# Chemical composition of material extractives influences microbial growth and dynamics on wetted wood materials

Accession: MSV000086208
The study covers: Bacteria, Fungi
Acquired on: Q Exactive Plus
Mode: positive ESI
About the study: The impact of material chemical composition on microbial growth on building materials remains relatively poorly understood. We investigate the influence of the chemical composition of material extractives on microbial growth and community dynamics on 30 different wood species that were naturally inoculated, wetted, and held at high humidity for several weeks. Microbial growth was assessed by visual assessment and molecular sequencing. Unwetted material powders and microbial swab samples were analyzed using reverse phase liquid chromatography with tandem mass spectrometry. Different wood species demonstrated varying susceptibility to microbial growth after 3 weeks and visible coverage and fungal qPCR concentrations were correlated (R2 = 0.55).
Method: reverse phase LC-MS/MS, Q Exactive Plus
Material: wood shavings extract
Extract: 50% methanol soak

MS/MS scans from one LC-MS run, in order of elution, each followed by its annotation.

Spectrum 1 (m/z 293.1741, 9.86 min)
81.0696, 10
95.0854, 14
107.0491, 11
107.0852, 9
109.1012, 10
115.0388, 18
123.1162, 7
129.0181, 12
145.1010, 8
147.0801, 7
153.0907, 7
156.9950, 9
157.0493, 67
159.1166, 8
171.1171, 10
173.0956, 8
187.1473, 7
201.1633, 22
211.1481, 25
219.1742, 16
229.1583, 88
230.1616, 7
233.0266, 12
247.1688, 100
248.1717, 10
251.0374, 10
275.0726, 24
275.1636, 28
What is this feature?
The ion is C17H25O4+. (p = 0.99).
Annotated peaks: m/z 81.0696 C6H9+ | m/z 95.0854 C7H11+ | m/z 107.0491 C7H7O+ | m/z 107.0852 C8H11+ | m/z 109.1012 C8H13+ | m/z 115.0388 C5H7O3+ | m/z 123.1162 C9H15+ | m/z 129.0181 C5H5O4+ | m/z 145.1010 C11H13+ | m/z 147.0801 C10H11O+ | m/z 153.0907 C9H13O2+ | m/z 157.0493 C7H9O4+ | m/z 159.1166 C12H15+ | m/z 171.1171 C13H15+ | m/z 173.0956 C12H13O+ | m/z 187.1473 C14H19+ | m/z 201.1633 C15H21+ loss of C2H4O4 | m/z 211.1481 C16H19+ loss of CH6O4 | m/z 219.1742 C15H23O+ loss of C2H2O3 | m/z 229.1583 C16H21O+ loss of CH2O2 + H2O | m/z 247.1688 C16H23O2+ loss of CH2O2 | m/z 275.1636 C17H23O3+ loss of H2O

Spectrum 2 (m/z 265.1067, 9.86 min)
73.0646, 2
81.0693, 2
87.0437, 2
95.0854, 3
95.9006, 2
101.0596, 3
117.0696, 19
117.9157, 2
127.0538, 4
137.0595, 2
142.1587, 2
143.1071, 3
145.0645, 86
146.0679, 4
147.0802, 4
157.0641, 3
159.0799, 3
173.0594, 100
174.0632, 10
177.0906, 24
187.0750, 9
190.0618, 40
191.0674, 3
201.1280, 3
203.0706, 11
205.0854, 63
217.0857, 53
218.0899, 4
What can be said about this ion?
The ion is C14H17O5+. (p = 1.00).
Annotated peaks: m/z 117.0696 C9H9+ | m/z 145.0645 C10H9O+ | m/z 173.0594 C11H9O2+ loss of C3H8O3 | m/z 177.0906 C11H13O2+ loss of C3H4O3 | m/z 187.0750 C12H11O2+ loss of C2H6O3 | m/z 190.0618 C11H10O3+• | m/z 203.0706 C12H11O3+ loss of C2H6O2 | m/z 205.0854 C12H13O3+ loss of C2H4O2 | m/z 217.0857 C13H13O3+ loss of CH4O2

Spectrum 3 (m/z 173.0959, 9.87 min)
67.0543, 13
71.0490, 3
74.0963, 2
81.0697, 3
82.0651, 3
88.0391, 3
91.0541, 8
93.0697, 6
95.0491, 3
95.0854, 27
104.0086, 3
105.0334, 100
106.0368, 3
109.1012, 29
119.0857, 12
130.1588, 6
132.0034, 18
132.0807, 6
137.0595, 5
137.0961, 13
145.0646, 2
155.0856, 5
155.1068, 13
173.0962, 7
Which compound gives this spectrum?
Tentative composition C12H13O+. (p = 0.81).
Annotated peaks: m/z 67.0543 C5H7+ | m/z 91.0541 C7H7+ loss of C5H6O | m/z 93.0697 C7H9+ loss of C5H4O | m/z 105.0334 C7H5O+ loss of C5H8 | m/z 119.0857 C9H11+ loss of C3H2O | m/z 155.0856 C12H11+ loss of H2O | m/z 173.0962 C12H13O+ (precursor)

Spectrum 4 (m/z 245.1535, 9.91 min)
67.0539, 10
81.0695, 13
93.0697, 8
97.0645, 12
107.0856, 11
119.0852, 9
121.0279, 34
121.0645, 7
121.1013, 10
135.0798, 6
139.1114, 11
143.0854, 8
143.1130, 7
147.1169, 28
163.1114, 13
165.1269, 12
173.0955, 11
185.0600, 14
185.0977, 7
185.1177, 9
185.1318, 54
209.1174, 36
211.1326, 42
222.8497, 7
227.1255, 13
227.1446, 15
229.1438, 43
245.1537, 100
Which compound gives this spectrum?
The ion is C16H21O2+. (p = 0.94).
Annotated peaks: m/z 67.0539 C5H7+ | m/z 81.0695 C6H9+ | m/z 93.0697 C7H9+ | m/z 97.0645 C6H9O+ | m/z 107.0856 C8H11+ | m/z 119.0852 C9H11+ | m/z 121.0279 C7H5O2+ | m/z 121.0645 C8H9O+ | m/z 121.1013 C9H13+ | m/z 135.0798 C9H11O+ | m/z 139.1114 C9H15O+ | m/z 143.0854 C11H11+ | m/z 147.1169 C11H15+ loss of C5H6O2 | m/z 163.1114 C11H15O+ loss of C5H6O | m/z 165.1269 C11H17O+ loss of C5H4O | m/z 173.0955 C12H13O+ loss of C4H8O | m/z 185.1318 C14H17+ loss of C2H4O2 | m/z 245.1537 C16H21O2+ (precursor)

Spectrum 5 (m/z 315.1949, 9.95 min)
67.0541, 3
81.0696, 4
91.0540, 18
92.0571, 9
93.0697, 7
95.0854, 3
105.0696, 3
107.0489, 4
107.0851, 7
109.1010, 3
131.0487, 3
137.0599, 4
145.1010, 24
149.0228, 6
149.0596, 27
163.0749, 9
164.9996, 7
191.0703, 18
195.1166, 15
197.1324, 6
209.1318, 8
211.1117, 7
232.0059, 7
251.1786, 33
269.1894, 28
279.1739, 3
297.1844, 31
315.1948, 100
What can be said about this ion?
The ion is C20H27O3+. (p = 0.98).
Annotated peaks: m/z 67.0541 C5H7+ | m/z 81.0696 C6H9+ | m/z 91.0540 C7H7+ | m/z 93.0697 C7H9+ | m/z 95.0854 C7H11+ | m/z 105.0696 C8H9+ | m/z 107.0489 C7H7O+ | m/z 107.0851 C8H11+ | m/z 109.1010 C8H13+ | m/z 131.0487 C9H7O+ | m/z 137.0599 C8H9O2+ | m/z 145.1010 C11H13+ | m/z 149.0228 C8H5O3+ | m/z 149.0596 C9H9O2+ | m/z 163.0749 C10H11O2+ | m/z 191.0703 C11H11O3+ | m/z 195.1166 C15H15+ | m/z 197.1324 C15H17+ | m/z 209.1318 C16H17+ | m/z 211.1117 C15H15O+ | m/z 251.1786 C19H23+ loss of CH2O2 + H2O | m/z 269.1894 C19H25O+ loss of CH2O2 | m/z 279.1739 C20H23O+ loss of 2 H2O | m/z 297.1844 C20H25O2+ loss of H2O | m/z 315.1948 C20H27O3+ (precursor)

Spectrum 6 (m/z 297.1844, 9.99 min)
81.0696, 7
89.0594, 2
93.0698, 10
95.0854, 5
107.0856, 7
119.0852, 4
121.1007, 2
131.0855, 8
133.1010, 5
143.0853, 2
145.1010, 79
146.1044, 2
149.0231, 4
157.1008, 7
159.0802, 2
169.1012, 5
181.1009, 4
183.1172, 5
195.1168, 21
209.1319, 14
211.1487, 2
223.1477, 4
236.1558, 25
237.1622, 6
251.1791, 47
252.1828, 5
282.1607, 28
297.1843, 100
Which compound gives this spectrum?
The ion is C20H25O2+. (p = 1.00).
Annotated peaks: m/z 81.0696 C6H9+ | m/z 93.0698 C7H9+ | m/z 95.0854 C7H11+ | m/z 107.0856 C8H11+ | m/z 119.0852 C9H11+ | m/z 131.0855 C10H11+ | m/z 133.1010 C10H13+ | m/z 145.1010 C11H13+ | m/z 157.1008 C12H13+ | m/z 169.1012 C13H13+ | m/z 181.1009 C14H13+ | m/z 183.1172 C14H15+ | m/z 195.1168 C15H15+ | m/z 209.1319 C16H17+ loss of C4H8O2 | m/z 223.1477 C17H19+ loss of C3H6O2 | m/z 236.1558 C18H20+• | m/z 237.1622 C18H21+ loss of C2H4O2 | m/z 251.1791 C19H23+ loss of CH2O2 | m/z 282.1607 C19H22O2+• | m/z 297.1843 C20H25O2+ (precursor)

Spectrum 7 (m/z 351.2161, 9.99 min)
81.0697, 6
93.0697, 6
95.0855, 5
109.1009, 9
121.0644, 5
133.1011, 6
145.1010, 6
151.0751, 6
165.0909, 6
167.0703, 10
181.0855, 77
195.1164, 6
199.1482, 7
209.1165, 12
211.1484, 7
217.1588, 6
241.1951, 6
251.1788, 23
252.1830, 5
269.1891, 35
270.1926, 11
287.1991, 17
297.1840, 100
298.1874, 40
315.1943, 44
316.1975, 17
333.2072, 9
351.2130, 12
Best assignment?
Ion C20H31O5+, likely [M+H]+ of C20H30O5; structure open. (p = 0.99).
Annotated peaks: m/z 81.0697 C6H9+ | m/z 93.0697 C7H9+ | m/z 95.0855 C7H11+ | m/z 109.1009 C8H13+ | m/z 121.0644 C8H9O+ | m/z 133.1011 C10H13+ | m/z 145.1010 C11H13+ | m/z 151.0751 C9H11O2+ | m/z 165.0909 C10H13O2+ | m/z 167.0703 C9H11O3+ | m/z 181.0855 C10H13O3+ | m/z 199.1482 C15H19+ | m/z 209.1165 C12H17O3+ | m/z 217.1588 C15H21O+ | m/z 241.1951 C18H25+ | m/z 251.1788 C19H23+ | m/z 269.1891 C19H25O+ loss of CH6O4 | m/z 287.1991 C19H27O2+ loss of CH2O2 + H2O | m/z 297.1840 C20H25O2+ loss of 3 H2O | m/z 315.1943 C20H27O3+ loss of 2 H2O | m/z 333.2072 C20H29O4+ loss of H2O | m/z 351.2130 C20H31O5+ (precursor)

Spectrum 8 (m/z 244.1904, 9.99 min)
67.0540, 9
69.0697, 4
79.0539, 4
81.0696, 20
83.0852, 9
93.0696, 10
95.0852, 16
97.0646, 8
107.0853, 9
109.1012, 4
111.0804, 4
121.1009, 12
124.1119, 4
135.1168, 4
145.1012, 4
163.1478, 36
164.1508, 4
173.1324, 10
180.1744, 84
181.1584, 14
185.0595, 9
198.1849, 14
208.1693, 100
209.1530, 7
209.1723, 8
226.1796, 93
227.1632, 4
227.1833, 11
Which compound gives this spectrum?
Ion C13H26NO3+, likely [M+H]+ of C13H25NO3; structure open. Class: Fatty Acyls. (p = 0.96).
Annotated peaks: m/z 67.0540 C5H7+ | m/z 79.0539 C6H7+ | m/z 81.0696 C6H9+ | m/z 83.0852 C6H11+ | m/z 93.0696 C7H9+ | m/z 95.0852 C7H11+ | m/z 97.0646 C6H9O+ | m/z 107.0853 C8H11+ | m/z 109.1012 C8H13+ | m/z 111.0804 C7H11O+ | m/z 121.1009 C9H13+ | m/z 124.1119 C8H14N+ | m/z 135.1168 C10H15+ | m/z 163.1478 C12H19+ loss of CH7NO3 | m/z 173.1324 C13H17+ loss of H9NO3 | m/z 180.1744 C12H22N+ loss of CH2O2 + H2O | m/z 181.1584 C12H21O+ loss of CH5NO2 | m/z 198.1849 C12H24NO+ loss of CH2O2 | m/z 208.1693 C13H22NO+ loss of 2 H2O | m/z 209.1530 C13H21O2+ loss of H2O + NH3 | m/z 226.1796 C13H24NO2+ loss of H2O | m/z 227.1632 C13H23O3+ loss of NH3
Ranked candidates for C13H25NO3 [M+H]+: 13-amino-13-oxotridecanoic acid, NC(=O)CCCCCCCCCCCC(=O)O (in silico): 21% | something else: 79%

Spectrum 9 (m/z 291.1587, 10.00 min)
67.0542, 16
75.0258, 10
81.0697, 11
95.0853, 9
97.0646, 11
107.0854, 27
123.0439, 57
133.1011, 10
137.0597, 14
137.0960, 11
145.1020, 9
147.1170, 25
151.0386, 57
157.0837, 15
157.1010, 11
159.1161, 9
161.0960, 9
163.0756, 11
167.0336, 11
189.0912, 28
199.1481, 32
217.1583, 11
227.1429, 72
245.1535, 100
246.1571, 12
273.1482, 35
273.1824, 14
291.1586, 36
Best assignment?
Ion C17H23O4+, likely [M+H]+ of C17H22O4; structure open. (p = 0.92).
Annotated peaks: m/z 67.0542 C5H7+ | m/z 81.0697 C6H9+ | m/z 95.0853 C7H11+ | m/z 97.0646 C6H9O+ | m/z 107.0854 C8H11+ | m/z 123.0439 C7H7O2+ | m/z 133.1011 C10H13+ | m/z 137.0597 C8H9O2+ | m/z 137.0960 C9H13O+ | m/z 145.1020 C11H13+ | m/z 147.1170 C11H15+ | m/z 151.0386 C8H7O3+ | m/z 157.1010 C12H13+ | m/z 159.1161 C12H15+ | m/z 161.0960 C11H13O+ | m/z 163.0756 C10H11O2+ | m/z 167.0336 C8H7O4+ | m/z 189.0912 C12H13O2+ | m/z 199.1481 C15H19+ loss of C2H4O4 | m/z 217.1583 C15H21O+ loss of C2H2O3 | m/z 227.1429 C16H19O+ loss of CH2O2 + H2O | m/z 245.1535 C16H21O2+ loss of CH2O2 | m/z 273.1482 C17H21O3+ loss of H2O | m/z 291.1586 C17H23O4+ (precursor)
Ranked candidates for C17H22O4 [M+H]+: CC1(C(=O)O)CCCC2(C)C3CCC(=O)C=C3C(=O)CC12: 37% | something else: 63%

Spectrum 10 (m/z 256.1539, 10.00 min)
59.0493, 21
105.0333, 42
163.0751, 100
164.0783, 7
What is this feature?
Ion C13H22NO4+, likely [M+NH4]+ of C13H18O4; structure open. Class: Benzene and substituted derivatives. (p = 0.99).
Annotated peaks: m/z 59.0493 C3H7O+ | m/z 105.0333 C7H5O+ | m/z 163.0751 C10H11O2+ loss of C3H11NO2
Ranked candidates for C13H18O4 [M+NH4]+: 1-(2-hydroxypropoxy)propan-2-yl benzoate, CC(O)COCC(C)OC(=O)c1ccccc1: 13% | 1-(1-hydroxypropan-2-yloxy)propan-2-yl benzoate, CC(CO)OCC(C)OC(=O)c1ccccc1: 10% | 2-(2-hydroxypropoxy)propyl benzoate, CC(O)COC(C)COC(=O)c1ccccc1: 4% | 2-(1-hydroxypropan-2-yloxy)propyl benzoate, CC(CO)OC(C)COC(=O)c1ccccc1: 3% | something else: 70%

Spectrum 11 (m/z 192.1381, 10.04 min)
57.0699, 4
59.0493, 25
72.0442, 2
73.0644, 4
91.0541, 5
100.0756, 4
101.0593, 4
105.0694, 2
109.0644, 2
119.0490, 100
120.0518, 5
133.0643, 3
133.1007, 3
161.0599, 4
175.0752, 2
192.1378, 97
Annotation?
The ion is C12H18NO+. (p = 1.00).
Annotated peaks: m/z 59.0493 C3H7O+ | m/z 91.0541 C7H7+ | m/z 100.0756 C5H10NO+ loss of C7H8 | m/z 119.0490 C8H7O+ loss of C4H11N | m/z 192.1378 C12H18NO+ (precursor)

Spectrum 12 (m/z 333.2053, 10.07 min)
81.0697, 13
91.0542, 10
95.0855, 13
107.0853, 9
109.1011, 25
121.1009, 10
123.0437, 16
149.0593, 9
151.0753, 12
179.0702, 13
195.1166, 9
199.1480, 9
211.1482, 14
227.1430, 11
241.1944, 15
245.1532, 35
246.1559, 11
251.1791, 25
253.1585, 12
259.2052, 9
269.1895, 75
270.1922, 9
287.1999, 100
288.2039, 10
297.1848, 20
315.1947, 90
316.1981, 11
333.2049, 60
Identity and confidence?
The ion is C20H29O4+. (p = 1.00).
Annotated peaks: m/z 81.0697 C6H9+ | m/z 91.0542 C7H7+ | m/z 95.0855 C7H11+ | m/z 107.0853 C8H11+ | m/z 109.1011 C8H13+ | m/z 121.1009 C9H13+ | m/z 123.0437 C7H7O2+ | m/z 149.0593 C9H9O2+ | m/z 151.0753 C9H11O2+ | m/z 179.0702 C10H11O3+ | m/z 199.1480 C15H19+ | m/z 211.1482 C16H19+ | m/z 227.1430 C16H19O+ | m/z 241.1944 C18H25+ loss of C2H4O4 | m/z 245.1532 C16H21O2+ loss of C4H8O2 | m/z 251.1791 C19H23+ loss of CH6O4 | m/z 253.1585 C18H21O+ loss of C2H8O3 | m/z 259.2052 C18H27O+ loss of C2H2O3 | m/z 269.1895 C19H25O+ loss of CH2O2 + H2O | m/z 287.1999 C19H27O2+ loss of CH2O2 | m/z 297.1848 C20H25O2+ loss of 2 H2O | m/z 315.1947 C20H27O3+ loss of H2O | m/z 333.2049 C20H29O4+ (precursor)

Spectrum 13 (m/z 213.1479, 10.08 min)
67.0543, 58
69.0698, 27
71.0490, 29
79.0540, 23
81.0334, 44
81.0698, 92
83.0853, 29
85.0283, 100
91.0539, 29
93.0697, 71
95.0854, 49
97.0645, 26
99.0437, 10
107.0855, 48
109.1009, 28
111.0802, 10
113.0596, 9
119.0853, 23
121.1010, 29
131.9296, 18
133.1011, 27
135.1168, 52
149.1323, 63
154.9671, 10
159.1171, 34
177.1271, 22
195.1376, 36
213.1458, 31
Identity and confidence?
The ion is C12H21O3+. (p = 1.00).
Annotated peaks: m/z 67.0543 C5H7+ | m/z 69.0698 C5H9+ | m/z 71.0490 C4H7O+ | m/z 79.0540 C6H7+ | m/z 81.0334 C5H5O+ | m/z 81.0698 C6H9+ | m/z 83.0853 C6H11+ | m/z 85.0283 C4H5O2+ | m/z 91.0539 C7H7+ | m/z 93.0697 C7H9+ | m/z 95.0854 C7H11+ | m/z 97.0645 C6H9O+ | m/z 99.0437 C5H7O2+ | m/z 107.0855 C8H11+ | m/z 109.1009 C8H13+ | m/z 111.0802 C7H11O+ | m/z 113.0596 C6H9O2+ | m/z 119.0853 C9H11+ loss of C3H10O3 | m/z 121.1010 C9H13+ loss of C3H8O3 | m/z 133.1011 C10H13+ loss of C2H8O3 | m/z 135.1168 C10H15+ loss of C2H6O3 | m/z 149.1323 C11H17+ loss of CH2O2 + H2O | m/z 159.1171 C12H15+ loss of 3 H2O | m/z 177.1271 C12H17O+ loss of 2 H2O | m/z 195.1376 C12H19O2+ loss of H2O | m/z 213.1458 C12H21O3+ (precursor)

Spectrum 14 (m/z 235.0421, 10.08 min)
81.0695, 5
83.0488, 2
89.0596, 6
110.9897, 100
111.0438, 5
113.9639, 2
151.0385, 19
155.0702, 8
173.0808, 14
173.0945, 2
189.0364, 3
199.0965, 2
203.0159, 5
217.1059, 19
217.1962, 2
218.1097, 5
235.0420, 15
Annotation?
Tentative composition C12H11O3S+. (p = 0.51).
Annotated peaks: m/z 110.9897 C5H3OS+ | m/z 111.0438 C6H7O2+ | m/z 151.0385 C8H7O3+ loss of C4H4S | m/z 203.0159 C11H7O2S+ loss of CH4O | m/z 235.0420 C12H11O3S+ (precursor)

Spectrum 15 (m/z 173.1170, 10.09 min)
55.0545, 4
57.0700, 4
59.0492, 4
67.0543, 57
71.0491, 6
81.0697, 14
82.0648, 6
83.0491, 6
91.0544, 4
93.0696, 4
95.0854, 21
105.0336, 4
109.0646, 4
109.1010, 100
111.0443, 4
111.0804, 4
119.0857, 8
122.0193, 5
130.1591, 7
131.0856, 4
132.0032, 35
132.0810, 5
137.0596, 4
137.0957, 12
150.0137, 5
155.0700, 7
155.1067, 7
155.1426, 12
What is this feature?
Ion C9H17O3+, likely [M+H]+ of C9H16O3; structure open. (p = 0.98).
Annotated peaks: m/z 55.0545 C4H7+ | m/z 67.0543 C5H7+ | m/z 71.0491 C4H7O+ | m/z 81.0697 C6H9+ loss of C3H8O3 | m/z 83.0491 C5H7O+ loss of C4H10O2 | m/z 93.0696 C7H9+ loss of C2H8O3 | m/z 95.0854 C7H11+ loss of C2H6O3 | m/z 109.0646 C7H9O+ loss of C2H8O2 | m/z 109.1010 C8H13+ loss of CH2O2 + H2O | m/z 119.0857 C9H11+ loss of 3 H2O | m/z 137.0957 C9H13O+ loss of 2 H2O | m/z 155.1067 C9H15O2+ loss of H2O

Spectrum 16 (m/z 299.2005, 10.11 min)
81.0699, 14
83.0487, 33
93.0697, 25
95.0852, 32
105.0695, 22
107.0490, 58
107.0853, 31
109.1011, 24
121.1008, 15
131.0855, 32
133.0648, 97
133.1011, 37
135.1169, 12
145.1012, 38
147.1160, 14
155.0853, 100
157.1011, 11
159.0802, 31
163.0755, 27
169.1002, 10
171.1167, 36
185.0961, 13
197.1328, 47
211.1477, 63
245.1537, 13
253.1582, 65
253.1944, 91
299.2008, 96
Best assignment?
The ion is C20H27O2+. (p = 1.00).
Annotated peaks: m/z 81.0699 C6H9+ | m/z 83.0487 C5H7O+ | m/z 93.0697 C7H9+ | m/z 95.0852 C7H11+ | m/z 105.0695 C8H9+ | m/z 107.0490 C7H7O+ | m/z 107.0853 C8H11+ | m/z 109.1011 C8H13+ | m/z 121.1008 C9H13+ | m/z 131.0855 C10H11+ | m/z 133.0648 C9H9O+ | m/z 133.1011 C10H13+ | m/z 135.1169 C10H15+ | m/z 145.1012 C11H13+ | m/z 147.1160 C11H15+ | m/z 155.0853 C12H11+ | m/z 157.1011 C12H13+ | m/z 159.0802 C11H11O+ | m/z 163.0755 C10H11O2+ | m/z 169.1002 C13H13+ | m/z 171.1167 C13H15+ | m/z 185.0961 C13H13O+ | m/z 197.1328 C15H17+ | m/z 211.1477 C16H19+ loss of C4H8O2 | m/z 245.1537 C16H21O2+ loss of C4H6 | m/z 253.1582 C18H21O+ loss of C2H6O | m/z 253.1944 C19H25+ loss of CH2O2 | m/z 299.2008 C20H27O2+ (precursor)

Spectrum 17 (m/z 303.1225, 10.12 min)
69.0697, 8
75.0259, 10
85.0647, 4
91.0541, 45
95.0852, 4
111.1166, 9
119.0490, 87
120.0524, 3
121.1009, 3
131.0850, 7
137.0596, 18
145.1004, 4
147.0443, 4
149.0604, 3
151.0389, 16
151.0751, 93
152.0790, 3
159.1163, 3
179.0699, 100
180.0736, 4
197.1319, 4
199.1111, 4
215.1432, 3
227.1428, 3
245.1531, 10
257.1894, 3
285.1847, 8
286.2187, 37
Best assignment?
Ion C17H19O5+, likely [M+H]+ of C17H18O5; structure open. (p = 0.98).
Annotated peaks: m/z 69.0697 C5H9+ | m/z 91.0541 C7H7+ | m/z 95.0852 C7H11+ | m/z 119.0490 C8H7O+ | m/z 131.0850 C10H11+ | m/z 137.0596 C8H9O2+ | m/z 147.0443 C9H7O2+ | m/z 151.0389 C8H7O3+ | m/z 151.0751 C9H11O2+ | m/z 179.0699 C10H11O3+
Ranked candidates for C17H18O5 [M+H]+: 1,2-bis(4-hydroxy-3-methoxyphenyl)propan-1-one, COc1cc(C(=O)C(C)c2ccc(O)c(OC)c2)ccc1O: 12% | something else: 88%

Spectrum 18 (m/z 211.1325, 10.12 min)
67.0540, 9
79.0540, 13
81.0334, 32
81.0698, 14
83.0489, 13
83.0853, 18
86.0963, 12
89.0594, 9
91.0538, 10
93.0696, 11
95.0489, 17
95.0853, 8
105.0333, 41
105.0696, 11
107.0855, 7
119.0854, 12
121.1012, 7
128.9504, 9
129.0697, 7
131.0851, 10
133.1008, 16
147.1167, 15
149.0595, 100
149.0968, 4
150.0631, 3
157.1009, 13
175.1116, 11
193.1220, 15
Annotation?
Precursor ion composition C12H19O3+; no structure assigned.
Annotated peaks: m/z 67.0540 C5H7+ | m/z 79.0540 C6H7+ | m/z 81.0334 C5H5O+ | m/z 81.0698 C6H9+ | m/z 83.0489 C5H7O+ | m/z 83.0853 C6H11+ | m/z 91.0538 C7H7+ | m/z 93.0696 C7H9+ | m/z 95.0489 C6H7O+ | m/z 95.0853 C7H11+ | m/z 105.0333 C7H5O+ | m/z 105.0696 C8H9+ | m/z 107.0855 C8H11+ | m/z 119.0854 C9H11+ loss of C3H8O3 | m/z 121.1012 C9H13+ loss of C3H6O3 | m/z 129.0697 C10H9+ loss of C2H10O3 | m/z 131.0851 C10H11+ loss of C2H8O3 | m/z 133.1008 C10H13+ loss of C2H6O3 | m/z 147.1167 C11H15+ loss of CH2O2 + H2O | m/z 149.0595 C9H9O2+ loss of C3H10O | m/z 157.1009 C12H13+ loss of 3 H2O | m/z 175.1116 C12H15O+ loss of 2 H2O | m/z 193.1220 C12H17O2+ loss of H2O

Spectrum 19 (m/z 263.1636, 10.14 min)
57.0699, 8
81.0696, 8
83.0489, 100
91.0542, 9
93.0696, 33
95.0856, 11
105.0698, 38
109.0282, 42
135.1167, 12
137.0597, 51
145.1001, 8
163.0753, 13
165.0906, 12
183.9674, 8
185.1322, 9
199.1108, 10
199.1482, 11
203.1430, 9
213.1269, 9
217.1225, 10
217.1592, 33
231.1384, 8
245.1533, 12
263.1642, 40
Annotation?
The ion is C16H23O3+. (p = 1.00).
Annotated peaks: m/z 57.0699 C4H9+ | m/z 81.0696 C6H9+ | m/z 83.0489 C5H7O+ | m/z 91.0542 C7H7+ | m/z 93.0696 C7H9+ | m/z 95.0856 C7H11+ | m/z 105.0698 C8H9+ | m/z 109.0282 C6H5O2+ | m/z 135.1167 C10H15+ | m/z 137.0597 C8H9O2+ | m/z 145.1001 C11H13+ | m/z 163.0753 C10H11O2+ | m/z 165.0906 C10H13O2+ loss of C6H10O | m/z 185.1322 C14H17+ loss of C2H6O3 | m/z 199.1108 C14H15O+ loss of C2H8O2 | m/z 199.1482 C15H19+ loss of CH2O2 + H2O | m/z 203.1430 C14H19O+ loss of C2H4O2 | m/z 213.1269 C15H17O+ loss of CH6O2 | m/z 217.1225 C14H17O2+ loss of C2H6O | m/z 217.1592 C15H21O+ loss of CH2O2 | m/z 231.1384 C15H19O2+ loss of CH4O | m/z 245.1533 C16H21O2+ loss of H2O | m/z 263.1642 C16H23O3+ (precursor)

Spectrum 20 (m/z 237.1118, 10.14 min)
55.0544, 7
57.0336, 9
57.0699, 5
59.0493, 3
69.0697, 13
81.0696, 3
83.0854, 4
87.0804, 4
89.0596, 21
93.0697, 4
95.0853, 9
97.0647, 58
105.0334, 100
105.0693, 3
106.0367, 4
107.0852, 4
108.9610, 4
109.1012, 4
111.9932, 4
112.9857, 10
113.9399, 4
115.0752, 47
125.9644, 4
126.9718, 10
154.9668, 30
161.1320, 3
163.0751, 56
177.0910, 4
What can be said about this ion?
Ion C13H17O4+, likely [M+H]+ of C13H16O4; structure open. Class: Benzene and substituted derivatives. (p = 0.90).
Annotated peaks: m/z 55.0544 C4H7+ | m/z 57.0336 C3H5O+ | m/z 57.0699 C4H9+ | m/z 69.0697 C5H9+ | m/z 87.0804 C5H11O+ | m/z 89.0596 C4H9O2+ | m/z 95.0853 C7H11+ | m/z 97.0647 C6H9O+ | m/z 105.0334 C7H5O+ | m/z 115.0752 C6H11O2+ | m/z 163.0751 C10H11O2+ loss of C3H6O2 | m/z 177.0910 C11H13O2+ loss of C2H4O2

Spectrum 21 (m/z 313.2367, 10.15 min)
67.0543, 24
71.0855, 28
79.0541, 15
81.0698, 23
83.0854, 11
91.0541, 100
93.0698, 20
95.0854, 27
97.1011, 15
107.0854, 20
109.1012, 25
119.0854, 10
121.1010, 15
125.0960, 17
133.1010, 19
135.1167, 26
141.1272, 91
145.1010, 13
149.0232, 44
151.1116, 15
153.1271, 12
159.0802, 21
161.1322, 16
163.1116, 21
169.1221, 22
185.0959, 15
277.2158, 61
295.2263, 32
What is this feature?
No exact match. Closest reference: FA 18:2;O3 ([M+H-H2O]+ 311.2217), shifted by +2.0157 (+H2). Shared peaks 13, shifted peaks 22. That gives C18H33O4+. Treat the relationship as a lead only.
Annotated peaks: m/z 67.0543 C5H7+ | m/z 71.0855 C5H11+ | m/z 79.0541 C6H7+ | m/z 81.0698 C6H9+ | m/z 83.0854 C6H11+ | m/z 91.0541 C7H7+ | m/z 93.0698 C7H9+ | m/z 95.0854 C7H11+ | m/z 97.1011 C7H13+ | m/z 107.0854 C8H11+ | m/z 109.1012 C8H13+ | m/z 119.0854 C9H11+ | m/z 121.1010 C9H13+ | m/z 125.0960 C8H13O+ | m/z 133.1010 C10H13+ | m/z 135.1167 C10H15+ | m/z 145.1010 C11H13+ | m/z 151.1116 C10H15O+ | m/z 153.1271 C10H17O+ | m/z 161.1322 C12H17+ | m/z 163.1116 C11H15O+ | m/z 277.2158 C18H29O2+ loss of 2 H2O | m/z 295.2263 C18H31O3+ loss of H2O

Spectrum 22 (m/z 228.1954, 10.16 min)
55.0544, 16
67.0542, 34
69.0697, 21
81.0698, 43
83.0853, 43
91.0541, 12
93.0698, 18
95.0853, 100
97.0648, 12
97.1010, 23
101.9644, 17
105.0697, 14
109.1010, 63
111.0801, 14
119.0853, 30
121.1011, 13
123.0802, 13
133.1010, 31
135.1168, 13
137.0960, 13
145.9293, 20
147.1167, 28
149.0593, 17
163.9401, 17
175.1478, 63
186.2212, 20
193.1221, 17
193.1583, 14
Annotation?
The ion is C13H26NO2+. (p = 1.00).
Annotated peaks: m/z 55.0544 C4H7+ | m/z 67.0542 C5H7+ | m/z 69.0697 C5H9+ | m/z 81.0698 C6H9+ | m/z 83.0853 C6H11+ | m/z 91.0541 C7H7+ | m/z 93.0698 C7H9+ | m/z 95.0853 C7H11+ | m/z 97.0648 C6H9O+ | m/z 97.1010 C7H13+ | m/z 105.0697 C8H9+ | m/z 109.1010 C8H13+ | m/z 111.0801 C7H11O+ | m/z 119.0853 C9H11+ | m/z 121.1011 C9H13+ | m/z 123.0802 C8H11O+ | m/z 133.1010 C10H13+ loss of C3H13NO2 | m/z 135.1168 C10H15+ loss of C3H11NO2 | m/z 147.1167 C11H15+ loss of C2H11NO2 | m/z 175.1478 C13H19+ loss of 2 H2O + NH3 | m/z 193.1583 C13H21O+ loss of H2O + NH3
